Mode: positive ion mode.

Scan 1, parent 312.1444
55.0178:8 [C3H3O+]
55.9345:7
56.9649:33
57.0335:11 [C3H5O+]
65.0387:31 [C5H5+]
67.0543:7 [C5H7+]
84.0807:7 [C5H10N+]
85.0286:100 [C4H5O2+]
87.9063:8
90.9476:11
91.0541:10 [C7H7+]
95.0491:15 [C6H7O+]
107.0365:8
108.0206:18 [C6H4O2+•]
108.0445:6 [C6H6NO+]
111.0263:8
111.0437:7 [C6H7O2+]
116.9662:7
151.0390:17 [C8H7O3+]
151.0502:12
184.9596:29
212.9546:29
ID: Ion formula C15H22NO6+; adduct and structure open. Confidence 0.93. Collision energy 80.

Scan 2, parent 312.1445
151.0395:1
169.0495:1 [C8H9O4+]
180.0881:2
253.0708:14 [C12H13O6+ (C3H9N lost)]
312.1443:100 [C15H22NO6+ (precursor)]
ID: Ion formula C15H22NO6+; adduct and structure open. Confidence 0.95. Collision energy 10.

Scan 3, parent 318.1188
85.0285:17 [C4H5O2+]
86.0965:9 [C5H12N+]
107.0494:10 [C7H7O+]
108.0444:8 [C6H6NO+]
113.0235:7 [C5H5O3+]
114.0661:8
125.0234:8 [C6H5O3+]
125.0600:100 [C7H9O2+]
132.1019:6 [C6H14NO2+]
141.0181:19 [C6H5O4+]
155.0701:10 [C8H11O3+]
159.0289:8 [C6H7O5+]
181.0171:6
199.0280:6
216.0207:6
216.2147:6
272.2094:6
276.0056:12
284.8022:6
300.1349:7
300.1598:8
301.1675:13
ID: Ion formula C13H20NO8+; adduct and structure open. Confidence 0.93. Collision energy 25.

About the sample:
Species named by the depositors: Homo sapiens
Title: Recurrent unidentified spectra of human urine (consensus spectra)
